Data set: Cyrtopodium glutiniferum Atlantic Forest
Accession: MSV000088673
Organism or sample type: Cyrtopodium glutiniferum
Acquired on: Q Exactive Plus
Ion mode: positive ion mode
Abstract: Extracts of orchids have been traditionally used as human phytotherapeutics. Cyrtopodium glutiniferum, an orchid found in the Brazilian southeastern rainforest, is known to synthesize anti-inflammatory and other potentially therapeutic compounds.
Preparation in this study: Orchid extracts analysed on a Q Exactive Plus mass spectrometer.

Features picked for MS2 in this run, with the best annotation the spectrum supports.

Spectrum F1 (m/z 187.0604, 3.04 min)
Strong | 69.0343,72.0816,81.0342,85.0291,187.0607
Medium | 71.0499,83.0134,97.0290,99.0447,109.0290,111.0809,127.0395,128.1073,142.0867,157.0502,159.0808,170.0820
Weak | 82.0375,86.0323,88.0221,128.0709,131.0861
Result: Composition C8H11O5+; not identified further.
Peaks:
  m/z 69.0343 C4H5O+ (loss of C4H6O4)
  m/z 71.0499 C4H7O+ (loss of C4H4O4)
  m/z 81.0342 C5H5O+ (loss of C3H6O4)
  m/z 83.0134 C4H3O2+ (loss of C4H8O3)
  m/z 85.0291 C4H5O2+ (loss of C4H6O3)
  m/z 97.0290 C5H5O2+ (loss of C3H6O3)
  m/z 99.0447 C5H7O2+ (loss of C3H4O3)
  m/z 109.0290 C6H5O2+ (loss of C2H6O3)
  m/z 127.0395 C6H7O3+ (loss of C2H4O2)
  m/z 157.0502 C7H9O4+ (loss of CH2O)
  m/z 187.0607 C8H11O5+ (precursor)

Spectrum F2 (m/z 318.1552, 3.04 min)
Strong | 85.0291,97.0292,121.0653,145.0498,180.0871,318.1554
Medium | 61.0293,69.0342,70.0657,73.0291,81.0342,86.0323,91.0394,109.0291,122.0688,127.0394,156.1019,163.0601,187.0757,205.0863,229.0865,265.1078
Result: Composition C14H24NO7+; not identified further. Class: Organooxygen compounds.
Peaks:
  m/z 61.0293 C2H5O2+
  m/z 69.0342 C4H5O+
  m/z 73.0291 C3H5O2+
  m/z 81.0342 C5H5O+
  m/z 85.0291 C4H5O2+
  m/z 91.0394 C3H7O3+
  m/z 97.0292 C5H5O2+
  m/z 109.0291 C6H5O2+
  m/z 121.0653 C8H9O+ (loss of C6H15NO6)
  m/z 127.0394 C6H7O3+ (loss of C8H17NO4)
  m/z 145.0498 C6H9O4+ (loss of C8H15NO3)
  m/z 156.1019 C8H14NO2+ (loss of C6H10O5)
  m/z 163.0601 C6H11O5+ (loss of C8H13NO2)
  m/z 180.0871 C6H14NO5+ (loss of C8H10O2)
  m/z 187.0757 C12H11O2+ (loss of C2H13NO5)
  m/z 205.0863 C12H13O3+ (loss of C2H11NO4)
  m/z 229.0865 C14H13O3+ (loss of H11NO4)
  m/z 265.1078 C14H17O5+ (loss of 2 H2O + NH3)
  m/z 318.1554 C14H24NO7+ (precursor)

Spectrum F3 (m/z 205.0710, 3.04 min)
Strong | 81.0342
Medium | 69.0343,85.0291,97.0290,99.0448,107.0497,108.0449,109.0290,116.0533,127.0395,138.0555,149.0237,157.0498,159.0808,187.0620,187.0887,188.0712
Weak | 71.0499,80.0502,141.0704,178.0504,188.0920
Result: Composition C8H13O6+; not identified further.
Peaks:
  m/z 69.0343 C4H5O+ (loss of C4H8O5)
  m/z 71.0499 C4H7O+ (loss of C4H6O5)
  m/z 81.0342 C5H5O+ (loss of C3H8O5)
  m/z 85.0291 C4H5O2+ (loss of C4H8O4)
  m/z 97.0290 C5H5O2+ (loss of C3H8O4)
  m/z 99.0448 C5H7O2+ (loss of C3H6O4)
  m/z 107.0497 C7H7O+ (loss of CH6O5)
  m/z 109.0290 C6H5O2+ (loss of C2H8O4)
  m/z 127.0395 C6H7O3+ (loss of C2H6O3)
  m/z 157.0498 C7H9O4+ (loss of CH4O2)

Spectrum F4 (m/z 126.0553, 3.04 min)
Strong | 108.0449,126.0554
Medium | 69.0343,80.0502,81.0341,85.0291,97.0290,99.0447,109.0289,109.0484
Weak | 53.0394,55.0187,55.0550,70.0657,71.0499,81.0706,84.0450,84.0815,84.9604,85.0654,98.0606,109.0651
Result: Composition C6H8NO2+; not identified further.
Peaks:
  m/z 53.0394 C4H5+ (loss of C2H3NO2)
  m/z 55.0187 C3H3O+ (loss of C3H5NO)
  m/z 55.0550 C4H7+ (loss of C2HNO2)
  m/z 69.0343 C4H5O+ (loss of C2H3NO)
  m/z 71.0499 C4H7O+ (loss of C2HNO)
  m/z 80.0502 C5H6N+ (loss of CH2O2)
  m/z 81.0341 C5H5O+ (loss of CH3NO)
  m/z 84.0450 C4H6NO+ (loss of C2H2O)
  m/z 85.0291 C4H5O2+ (loss of C2H3N)
  m/z 97.0290 C5H5O2+ (loss of CH3N)
  m/z 98.0606 C5H8NO+ (loss of CO)
  m/z 99.0447 C5H7O2+ (loss of HCN)
  m/z 108.0449 C6H6NO+ (loss of H2O)
  m/z 109.0289 C6H5O2+ (loss of NH3)
  m/z 126.0554 C6H8NO2+ (precursor)

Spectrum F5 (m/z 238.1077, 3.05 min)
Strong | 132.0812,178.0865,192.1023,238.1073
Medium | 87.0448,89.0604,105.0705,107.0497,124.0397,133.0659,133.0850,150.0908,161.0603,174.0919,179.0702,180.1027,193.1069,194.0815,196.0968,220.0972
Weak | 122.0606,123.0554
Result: C12H16NO4+; most likely C12H15NO4 as [M+H]+. No structure assigned.
Peaks:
  m/z 87.0448 C4H7O2+ (loss of C8H9NO2)
  m/z 89.0604 C4H9O2+ (loss of C8H7NO2)
  m/z 105.0705 C8H9+ (loss of C4H7NO4)
  m/z 107.0497 C7H7O+ (loss of C5H9NO3)
  m/z 122.0606 C7H8NO+ (loss of C5H8O3)
  m/z 124.0397 C6H6NO2+ (loss of C6H10O2)
  m/z 132.0812 C9H10N+ (loss of C3H6O4)
  m/z 133.0659 C9H9O+ (loss of C3H7NO3)
  m/z 161.0603 C10H9O2+ (loss of C2H7NO2)
  m/z 174.0919 C11H12NO+ (loss of CH2O2 + H2O)
  m/z 178.0865 C10H12NO2+ (loss of C2H4O2)
  m/z 179.0702 C10H11O3+ (loss of C2H5NO)
  m/z 180.1027 C10H14NO2+ (loss of C2H2O2)
  m/z 192.1023 C11H14NO2+ (loss of CH2O2)
  m/z 194.0815 C10H12NO3+ (loss of C2H4O)
  m/z 196.0968 C10H14NO3+ (loss of C2H2O)
  m/z 220.0972 C12H14NO3+ (loss of H2O)
  m/z 238.1073 C12H16NO4+ (precursor)

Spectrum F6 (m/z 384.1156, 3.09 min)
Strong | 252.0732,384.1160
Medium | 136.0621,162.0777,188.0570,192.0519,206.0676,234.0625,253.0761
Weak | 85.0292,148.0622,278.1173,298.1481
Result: [M+H]+, C14H17N5O8, O=C(O)CC(Nc1ncnc2c1ncn2C1OC(CO)C(O)C1O)C(=O)O, S-N6-succinyladenosine [level 2].
Peaks:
  m/z 85.0292 C4H5O2+
  m/z 136.0621 C5H6N5+ protonated adenine
  m/z 148.0622 C6H6N5+
  m/z 252.0732 C9H10N5O4+ (piece *n1cnc2c(NC(CC(=O)O)C(=O)O)ncnc21)
  m/z 384.1160 C14H18N5O8+ (precursor)

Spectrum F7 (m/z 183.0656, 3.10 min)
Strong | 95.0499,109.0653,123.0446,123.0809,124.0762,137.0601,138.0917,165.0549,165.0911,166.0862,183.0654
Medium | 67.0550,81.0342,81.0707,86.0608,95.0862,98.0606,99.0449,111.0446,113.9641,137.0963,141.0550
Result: C9H11O4+; most likely C9H10O4 as [M+H]+. No structure assigned.
Peaks:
  m/z 67.0550 C5H7+ (loss of C4H4O4)
  m/z 81.0342 C5H5O+ (loss of C4H6O3)
  m/z 81.0707 C6H9+ (loss of C3H2O4)
  m/z 95.0499 C6H7O+ (loss of C3H4O3)
  m/z 95.0862 C7H11+ (loss of C2O4)
  m/z 99.0449 C5H7O2+ (loss of C4H4O2)
  m/z 109.0653 C7H9O+ (loss of C2H2O3)
  m/z 111.0446 C6H7O2+ (loss of C3H4O2)
  m/z 123.0446 C7H7O2+ (loss of C2H4O2)
  m/z 137.0601 C8H9O2+ (loss of CH2O2)
  m/z 141.0550 C7H9O3+ (loss of C2H2O)
  m/z 165.0549 C9H9O3+ (loss of H2O)
  m/z 183.0654 C9H11O4+ (precursor)

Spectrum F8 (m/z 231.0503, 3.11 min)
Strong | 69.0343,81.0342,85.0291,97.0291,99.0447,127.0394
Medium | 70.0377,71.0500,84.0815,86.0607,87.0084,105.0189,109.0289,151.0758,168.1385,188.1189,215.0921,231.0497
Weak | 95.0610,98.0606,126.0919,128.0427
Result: The ion is best explained as C9H11O7+.
Peaks:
  m/z 69.0343 C4H5O+ (loss of C5H6O6)
  m/z 71.0500 C4H7O+ (loss of C5H4O6)
  m/z 81.0342 C5H5O+ (loss of C4H6O6)
  m/z 85.0291 C4H5O2+ (loss of C5H6O5)
  m/z 87.0084 C3H3O3+ (loss of C6H8O4)
  m/z 97.0291 C5H5O2+ (loss of C4H6O5)
  m/z 99.0447 C5H7O2+ (loss of C4H4O5)
  m/z 105.0189 C3H5O4+ (loss of C6H6O3)
  m/z 109.0289 C6H5O2+ (loss of C3H6O5)
  m/z 127.0394 C6H7O3+ (loss of C3H4O4)
  m/z 231.0497 C9H11O7+ (precursor)

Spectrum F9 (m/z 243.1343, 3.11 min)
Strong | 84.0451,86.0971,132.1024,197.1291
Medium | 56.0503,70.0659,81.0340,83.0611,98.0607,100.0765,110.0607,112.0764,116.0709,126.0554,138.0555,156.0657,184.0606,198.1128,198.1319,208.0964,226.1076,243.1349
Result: Composition C11H19N2O4+; not identified further.
Peaks:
  m/z 56.0503 C3H6N+ (loss of C8H13NO4)
  m/z 70.0659 C4H8N+ (loss of C7H11NO4)
  m/z 81.0340 C5H5O+ (loss of C6H14N2O3)
  m/z 83.0611 C4H7N2+ (loss of C7H12O4)
  m/z 84.0451 C4H6NO+ (loss of C7H13NO3)
  m/z 86.0971 C5H12N+ (loss of C6H7NO4)
  m/z 98.0607 C5H8NO+ (loss of C6H11NO3)
  m/z 100.0765 C5H10NO+ (loss of C6H9NO3)
  m/z 110.0607 C6H8NO+ (loss of C5H11NO3)
  m/z 112.0764 C6H10NO+ (loss of C5H9NO3)
  m/z 116.0709 C5H10NO2+ (loss of C6H9NO2)
  m/z 126.0554 C6H8NO2+ (loss of C5H11NO2)
  m/z 132.1024 C6H14NO2+ (loss of C5H5NO2)
  m/z 138.0555 C7H8NO2+ (loss of C4H11NO2)
  m/z 156.0657 C7H10NO3+ (loss of C4H9NO)
  m/z 184.0606 C8H10NO4+ (loss of C3H9N)
  m/z 197.1291 C10H17N2O2+ (loss of CH2O2)
  m/z 198.1128 C10H16NO3+ (loss of CH3NO)
  m/z 226.1076 C11H16NO4+ (loss of NH3)
  m/z 243.1349 C11H19N2O4+ (precursor)

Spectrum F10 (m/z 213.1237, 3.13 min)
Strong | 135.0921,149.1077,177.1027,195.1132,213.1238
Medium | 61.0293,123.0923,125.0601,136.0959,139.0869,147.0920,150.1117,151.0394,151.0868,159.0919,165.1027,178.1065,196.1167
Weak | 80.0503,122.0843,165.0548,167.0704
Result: C10H17N2O3+; most likely C10H16N2O3 as [M+H]+. No structure assigned.
Peaks:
  m/z 61.0293 C2H5O2+ (loss of C8H12N2O)
  m/z 80.0503 C5H6N+ (loss of C5H11NO3)
  m/z 123.0923 C7H11N2+ (loss of C3H6O3)
  m/z 125.0601 C7H9O2+ (loss of C3H8N2O)
  m/z 135.0921 C8H11N2+ (loss of C2H6O3)
  m/z 139.0869 C7H11N2O+ (loss of C3H6O2)
  m/z 147.0920 C9H11N2+ (loss of CH6O3)
  m/z 149.1077 C9H13N2+ (loss of CH2O2 + H2O)
  m/z 151.0868 C8H11N2O+ (loss of C2H6O2)
  m/z 159.0919 C10H11N2+ (loss of 3 H2O)
  m/z 165.1027 C9H13N2O+ (loss of CH4O2)
  m/z 167.0704 C9H11O3+ (loss of CH6N2)
  m/z 177.1027 C10H13N2O+ (loss of 2 H2O)
  m/z 195.1132 C10H15N2O2+ (loss of H2O)
  m/z 213.1238 C10H17N2O3+ (precursor)

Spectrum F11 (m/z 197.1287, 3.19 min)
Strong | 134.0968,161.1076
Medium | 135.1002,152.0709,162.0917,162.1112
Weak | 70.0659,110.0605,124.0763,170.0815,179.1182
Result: Composition C10H17N2O2+; not identified further.
Peaks:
  m/z 70.0659 C4H8N+ (loss of C6H9NO2)
  m/z 134.0968 C9H12N+ (loss of CH5NO2)
  m/z 152.0709 C8H10NO2+ (loss of C2H7N)
  m/z 161.1076 C10H13N2+ (loss of 2 H2O)
  m/z 162.0917 C10H12NO+ (loss of H2O + NH3)
  m/z 179.1182 C10H15N2O+ (loss of H2O)

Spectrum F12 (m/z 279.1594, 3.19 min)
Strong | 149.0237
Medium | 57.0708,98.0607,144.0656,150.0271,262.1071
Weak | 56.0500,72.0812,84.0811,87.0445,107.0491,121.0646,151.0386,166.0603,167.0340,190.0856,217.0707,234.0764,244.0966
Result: C16H23O4+; most likely C16H22O4 as [M+H]+. No structure assigned. Class: Benzene and substituted derivatives.
Chance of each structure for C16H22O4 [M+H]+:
  18% Diisobutyl phthalate, CC(C)COC(=O)c1ccccc1C(=O)OCC(C)C
  12% Octyl hydrogen phthalate, CCCCCCCCOC(=O)c1ccccc1C(=O)O
  9% Dibutyl phthalate, CCCCOC(=O)c1ccccc1C(=O)OCCCC
  61% something else
Peaks:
  m/z 57.0708 C4H9+
  m/z 149.0237 C8H5O3+ (loss of C8H18O)
  m/z 167.0340 C8H7O4+ (loss of C8H16)

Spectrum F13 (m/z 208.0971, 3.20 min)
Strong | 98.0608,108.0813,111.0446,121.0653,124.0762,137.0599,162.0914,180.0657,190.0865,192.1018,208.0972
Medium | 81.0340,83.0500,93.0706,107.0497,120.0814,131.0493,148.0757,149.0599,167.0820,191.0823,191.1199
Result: Composition C11H14NO3+; not identified further.
Peaks:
  m/z 81.0340 C5H5O+ (loss of C6H9NO2)
  m/z 83.0500 C5H7O+ (loss of C6H7NO2)
  m/z 93.0706 C7H9+ (loss of C4H5NO3)
  m/z 98.0608 C5H8NO+ (loss of C6H6O2)
  m/z 107.0497 C7H7O+ (loss of C4H7NO2)
  m/z 108.0813 C7H10N+ (loss of C4H4O3)
  m/z 111.0446 C6H7O2+ (loss of C5H7NO)
  m/z 120.0814 C8H10N+ (loss of C3H4O3)
  m/z 121.0653 C8H9O+ (loss of C3H5NO2)
  m/z 124.0762 C7H10NO+ (loss of C4H4O2)
  m/z 131.0493 C9H7O+ (loss of C2H7NO2)
  m/z 137.0599 C8H9O2+ (loss of C3H5NO)
  m/z 148.0757 C9H10NO+ (loss of C2H4O2)
  m/z 149.0599 C9H9O2+ (loss of C2H5NO)
  m/z 162.0914 C10H12NO+ (loss of CH2O2)
  m/z 180.0657 C9H10NO3+ (loss of C2H4)
  m/z 190.0865 C11H12NO2+ (loss of H2O)
  m/z 208.0972 C11H14NO3+ (precursor)

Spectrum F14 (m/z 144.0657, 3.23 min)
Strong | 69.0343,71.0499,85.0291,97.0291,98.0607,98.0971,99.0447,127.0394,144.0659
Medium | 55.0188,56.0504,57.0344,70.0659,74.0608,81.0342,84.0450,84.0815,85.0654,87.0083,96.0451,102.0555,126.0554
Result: Composition C6H10NO3+; not identified further.
Peaks:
  m/z 55.0188 C3H3O+ (loss of C3H7NO2)
  m/z 56.0504 C3H6N+ (loss of C3H4O3)
  m/z 57.0344 C3H5O+ (loss of C3H5NO2)
  m/z 69.0343 C4H5O+ (loss of C2H5NO2)
  m/z 70.0659 C4H8N+ (loss of C2H2O3)
  m/z 71.0499 C4H7O+ (loss of C2H3NO2)
  m/z 74.0608 C3H8NO+ (loss of C3H2O2)
  m/z 81.0342 C5H5O+ (loss of CH5NO2)
  m/z 84.0450 C4H6NO+ (loss of C2H4O2)
  m/z 85.0291 C4H5O2+ (loss of C2H5NO)
  m/z 85.0654 C5H9O+ (loss of CHNO2)
  m/z 87.0083 C3H3O3+ (loss of C3H7N)
  m/z 96.0451 C5H6NO+ (loss of CH4O2)
  m/z 97.0291 C5H5O2+ (loss of CH5NO)
  m/z 98.0607 C5H8NO+ (loss of CH2O2)
  m/z 99.0447 C5H7O2+ (loss of CH3NO)
  m/z 102.0555 C4H8NO2+ (loss of C2H2O)
  m/z 126.0554 C6H8NO2+ (loss of H2O)
  m/z 127.0394 C6H7O3+ (loss of NH3)
  m/z 144.0659 C6H10NO3+ (precursor)

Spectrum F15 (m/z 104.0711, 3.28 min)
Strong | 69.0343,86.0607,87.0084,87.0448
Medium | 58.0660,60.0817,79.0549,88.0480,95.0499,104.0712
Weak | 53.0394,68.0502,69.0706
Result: C4H10NO2+; most likely C4H9NO2 as [M+H]+. No structure assigned.
Chance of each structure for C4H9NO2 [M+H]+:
  35% gamma-Aminobutyric acid, NCCCC(=O)O
  65% something else
Peaks:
  m/z 58.0660 C3H8N+ (loss of CH2O2)
  m/z 60.0817 C3H10N+ (loss of CO2)
  m/z 69.0343 C4H5O+ (loss of H2O + NH3)
  m/z 86.0607 C4H8NO+ (loss of H2O)
  m/z 87.0448 C4H7O2+ (loss of NH3)
  m/z 104.0712 C4H10NO2+ (precursor)

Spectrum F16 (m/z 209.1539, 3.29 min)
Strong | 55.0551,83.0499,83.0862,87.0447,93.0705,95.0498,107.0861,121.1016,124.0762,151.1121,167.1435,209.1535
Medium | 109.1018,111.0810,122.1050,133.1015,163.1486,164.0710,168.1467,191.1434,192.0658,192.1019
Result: Composition C13H21O2+; not identified further.
Peaks:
  m/z 55.0551 C4H7+ (loss of C9H14O2)
  m/z 83.0499 C5H7O+ (loss of C8H14O)
  m/z 83.0862 C6H11+ (loss of C7H10O2)
  m/z 87.0447 C4H7O2+ (loss of C9H14)
  m/z 93.0705 C7H9+ (loss of C6H12O2)
  m/z 95.0498 C6H7O+ (loss of C7H14O)
  m/z 107.0861 C8H11+ (loss of C5H10O2)
  m/z 109.1018 C8H13+ (loss of C5H8O2)
  m/z 111.0810 C7H11O+ (loss of C6H10O)
  m/z 121.1016 C9H13+ (loss of C4H8O2)
  m/z 133.1015 C10H13+ (loss of C3H8O2)
  m/z 151.1121 C10H15O+ (loss of C3H6O)
  m/z 163.1486 C12H19+ (loss of CH2O2)
  m/z 167.1435 C11H19O+ (loss of C2H2O)
  m/z 191.1434 C13H19O+ (loss of H2O)
  m/z 209.1535 C13H21O2+ (precursor)

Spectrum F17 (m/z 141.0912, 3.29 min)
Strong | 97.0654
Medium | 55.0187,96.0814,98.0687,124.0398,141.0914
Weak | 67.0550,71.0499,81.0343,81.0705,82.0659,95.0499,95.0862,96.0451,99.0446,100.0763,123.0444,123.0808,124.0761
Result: Composition C8H13O2+; not identified further.
Peaks:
  m/z 55.0187 C3H3O+ (loss of C5H10O)
  m/z 71.0499 C4H7O+ (loss of C4H6O)
  m/z 81.0705 C6H9+ (loss of C2H4O2)
  m/z 95.0499 C6H7O+ (loss of C2H6O)
  m/z 97.0654 C6H9O+ (loss of C2H4O)
  m/z 141.0914 C8H13O2+ (precursor)

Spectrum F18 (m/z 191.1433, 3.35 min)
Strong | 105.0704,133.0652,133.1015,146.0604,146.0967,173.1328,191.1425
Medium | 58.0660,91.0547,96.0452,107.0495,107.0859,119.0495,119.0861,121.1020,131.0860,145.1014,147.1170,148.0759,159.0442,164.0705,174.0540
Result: Formula only (level 4): ion C13H19O+; adduct uncertain.
Peaks:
  m/z 91.0547 C7H7+ (loss of C6H12O)
  m/z 105.0704 C8H9+ (loss of C5H10O)
  m/z 107.0495 C7H7O+ (loss of C6H12)
  m/z 107.0859 C8H11+ (loss of C5H8O)
  m/z 119.0495 C8H7O+ (loss of C5H12)
  m/z 119.0861 C9H11+ (loss of C4H8O)
  m/z 121.1020 C9H13+ (loss of C4H6O)
  m/z 131.0860 C10H11+ (loss of C3H8O)
  m/z 133.0652 C9H9O+ (loss of C4H10)
  m/z 133.1015 C10H13+ (loss of C3H6O)
  m/z 145.1014 C11H13+ (loss of C2H6O)
  m/z 147.1170 C11H15+ (loss of C2H4O)
  m/z 173.1328 C13H17+ (loss of H2O)
  m/z 191.1425 C13H19O+ (precursor)

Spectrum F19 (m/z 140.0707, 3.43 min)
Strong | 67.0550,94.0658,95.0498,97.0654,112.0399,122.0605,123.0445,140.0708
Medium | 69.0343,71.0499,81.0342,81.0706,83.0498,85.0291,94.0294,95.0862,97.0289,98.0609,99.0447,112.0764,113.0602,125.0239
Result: Composition C7H10NO2+; not identified further.
Peaks:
  m/z 67.0550 C5H7+ (loss of C2H3NO2)
  m/z 69.0343 C4H5O+ (loss of C3H5NO)
  m/z 71.0499 C4H7O+ (loss of C3H3NO)
  m/z 81.0342 C5H5O+ (loss of C2H5NO)
  m/z 81.0706 C6H9+ (loss of CHNO2)
  m/z 83.0498 C5H7O+ (loss of C2H3NO)
  m/z 85.0291 C4H5O2+ (loss of C3H5N)
  m/z 94.0294 C5H4NO+ (loss of C2H6O)
  m/z 94.0658 C6H8N+ (loss of CH2O2)
  m/z 95.0498 C6H7O+ (loss of CH3NO)
  m/z 97.0289 C5H5O2+ (loss of C2H5N)
  m/z 97.0654 C6H9O+ (loss of HNCO)
  m/z 98.0609 C5H8NO+ (loss of C2H2O)
  m/z 99.0447 C5H7O2+ (loss of C2H3N)
  m/z 112.0399 C5H6NO2+ (loss of C2H4)
  m/z 112.0764 C6H10NO+ (loss of CO)
  m/z 113.0602 C6H9O2+ (loss of HCN)
  m/z 122.0605 C7H8NO+ (loss of H2O)
  m/z 123.0445 C7H7O2+ (loss of NH3)
  m/z 140.0708 C7H10NO2+ (precursor)

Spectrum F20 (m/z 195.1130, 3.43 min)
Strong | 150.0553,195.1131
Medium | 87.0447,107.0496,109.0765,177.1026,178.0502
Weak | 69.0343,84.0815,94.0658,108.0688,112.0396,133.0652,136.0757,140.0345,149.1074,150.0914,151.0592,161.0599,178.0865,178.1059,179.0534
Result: C10H15N2O2+; most likely C10H14N2O2 as [M+H]+. No structure assigned. Class: Carboxylic acids and derivatives.
Peaks:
  m/z 69.0343 C4H5O+ (loss of C6H10N2O)
  m/z 84.0815 C5H10N+ (loss of C5H5NO2)
  m/z 87.0447 C4H7O2+ (loss of C6H8N2)
  m/z 94.0658 C6H8N+ (loss of C4H7NO2)
  m/z 107.0496 C7H7O+ (loss of C3H8N2O)
  m/z 109.0765 C6H9N2+ (loss of C4H6O2)
  m/z 112.0396 C5H6NO2+ (loss of C5H9N)
  m/z 133.0652 C9H9O+ (loss of CH6N2O)
  m/z 136.0757 C8H10NO+ (loss of C2H5NO)
  m/z 149.1074 C9H13N2+ (loss of CH2O2)
  m/z 150.0553 C8H8NO2+ (loss of C2H7N)
  m/z 150.0914 C9H12NO+ (loss of CH3NO)
  m/z 177.1026 C10H13N2O+ (loss of H2O)
  m/z 178.0865 C10H12NO2+ (loss of NH3)
  m/z 195.1131 C10H15N2O2+ (precursor)

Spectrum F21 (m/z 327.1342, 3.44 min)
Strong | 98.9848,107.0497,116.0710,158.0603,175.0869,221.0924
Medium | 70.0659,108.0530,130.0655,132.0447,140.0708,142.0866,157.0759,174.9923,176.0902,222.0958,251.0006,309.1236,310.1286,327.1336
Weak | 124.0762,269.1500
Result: C18H19N2O4+; most likely C18H18N2O4 as [M+H]+. No structure assigned.
Peaks:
  m/z 70.0659 C4H8N+
  m/z 107.0497 C7H7O+
  m/z 116.0710 C5H10NO2+
  m/z 124.0762 C7H10NO+
  m/z 130.0655 C9H8N+ (loss of C9H11NO4)
  m/z 132.0447 C8H6NO+ (loss of C10H13NO3)
  m/z 140.0708 C7H10NO2+ (loss of C11H9NO2)
  m/z 142.0866 C7H12NO2+ (loss of C11H7NO2)
  m/z 157.0759 C10H9N2+ (loss of C8H10O4)
  m/z 158.0603 C10H8NO+ (loss of C8H11NO3)
  m/z 175.0869 C10H11N2O+ (loss of C8H8O3)
  m/z 221.0924 C11H13N2O3+ (loss of C7H6O)
  m/z 327.1336 C18H19N2O4+ (precursor)

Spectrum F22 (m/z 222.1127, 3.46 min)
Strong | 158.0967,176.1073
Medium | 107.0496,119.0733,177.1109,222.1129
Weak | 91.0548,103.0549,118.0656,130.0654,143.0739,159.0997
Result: Composition C12H16NO3+; not identified further.
Peaks:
  m/z 91.0548 C7H7+ (loss of C5H9NO3)
  m/z 107.0496 C7H7O+ (loss of C5H9NO2)
  m/z 119.0733 C8H9N+•
  m/z 158.0967 C11H12N+ (loss of CH2O2 + H2O)
  m/z 176.1073 C11H14NO+ (loss of CH2O2)
  m/z 222.1129 C12H16NO3+ (precursor)

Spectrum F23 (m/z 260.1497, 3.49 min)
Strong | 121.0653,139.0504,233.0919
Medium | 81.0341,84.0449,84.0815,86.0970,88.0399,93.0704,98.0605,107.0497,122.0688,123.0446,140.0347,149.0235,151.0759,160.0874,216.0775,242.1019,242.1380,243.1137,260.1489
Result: Composition C12H22NO5+; not identified further.
Peaks:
  m/z 81.0341 C5H5O+ (loss of C7H17NO4)
  m/z 84.0449 C4H6NO+ (loss of C8H16O4)
  m/z 84.0815 C5H10N+ (loss of C7H12O5)
  m/z 86.0970 C5H12N+ (loss of C7H10O5)
  m/z 88.0399 C3H6NO2+ (loss of C9H16O3)
  m/z 93.0704 C7H9+ (loss of C5H13NO5)
  m/z 98.0605 C5H8NO+ (loss of C7H14O4)
  m/z 107.0497 C7H7O+ (loss of C5H15NO4)
  m/z 121.0653 C8H9O+ (loss of C4H13NO4)
  m/z 123.0446 C7H7O2+ (loss of C5H15NO3)
  m/z 140.0347 C6H6NO3+ (loss of C6H16O2)
  m/z 151.0759 C9H11O2+ (loss of C3H11NO3)
  m/z 260.1489 C12H22NO5+ (precursor)

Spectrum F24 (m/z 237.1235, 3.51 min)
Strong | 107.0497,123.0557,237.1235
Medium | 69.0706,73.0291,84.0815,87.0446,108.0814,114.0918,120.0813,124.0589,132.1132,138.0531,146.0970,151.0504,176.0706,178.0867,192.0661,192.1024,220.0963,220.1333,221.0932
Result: Composition C12H17N2O3+; not identified further.
Peaks:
  m/z 69.0706 C5H9+ (loss of C7H8N2O3)
  m/z 73.0291 C3H5O2+ (loss of C9H12N2O)
  m/z 84.0815 C5H10N+ (loss of C7H7NO3)
  m/z 87.0446 C4H7O2+ (loss of C8H10N2O)
  m/z 107.0497 C7H7O+ (loss of C5H10N2O2)
  m/z 108.0814 C7H10N+ (loss of C5H7NO3)
  m/z 114.0918 C6H12NO+ (loss of C6H5NO2)
  m/z 120.0813 C8H10N+ (loss of C4H7NO3)
  m/z 123.0557 C6H7N2O+ (loss of C6H10O2)
  m/z 146.0970 C10H12N+ (loss of C2H5NO3)
  m/z 151.0504 C7H7N2O2+ (loss of C5H10O)
  m/z 176.0706 C10H10NO2+ (loss of C2H7NO)
  m/z 178.0867 C10H12NO2+ (loss of C2H5NO)
  m/z 192.0661 C10H10NO3+ (loss of C2H7N)
  m/z 192.1024 C11H14NO2+ (loss of CH3NO)
  m/z 221.0932 C11H13N2O3+ (loss of CH4)
  m/z 237.1235 C12H17N2O3+ (precursor)

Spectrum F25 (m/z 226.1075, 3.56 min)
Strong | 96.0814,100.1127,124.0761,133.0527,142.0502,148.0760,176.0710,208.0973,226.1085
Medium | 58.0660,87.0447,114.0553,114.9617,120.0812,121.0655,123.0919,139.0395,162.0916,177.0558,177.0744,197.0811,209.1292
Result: C11H16NO4+; most likely C11H15NO4 as [M+H]+. No structure assigned.
Peaks:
  m/z 58.0660 C3H8N+ (loss of C8H8O4)
  m/z 87.0447 C4H7O2+ (loss of C7H9NO2)
  m/z 96.0814 C6H10N+ (loss of C5H6O4)
  m/z 114.0553 C5H8NO2+ (loss of C6H8O2)
  m/z 120.0812 C8H10N+ (loss of C3H6O4)
  m/z 121.0655 C8H9O+ (loss of C3H7NO3)
  m/z 124.0761 C7H10NO+ (loss of C4H6O3)
  m/z 133.0527 C8H7NO+•
  m/z 139.0395 C7H7O3+ (loss of C4H9NO)
  m/z 142.0502 C6H8NO3+ (loss of C5H8O)
  m/z 148.0760 C9H10NO+ (loss of C2H6O3)
  m/z 162.0916 C10H12NO+ (loss of CH2O2 + H2O)
  m/z 176.0710 C10H10NO2+ (loss of CH6O2)
  m/z 177.0558 C10H9O3+ (loss of CH7NO)
  m/z 197.0811 C10H13O4+ (loss of CH3N)
  m/z 208.0973 C11H14NO3+ (loss of H2O)
  m/z 226.1085 C11H16NO4+ (precursor)
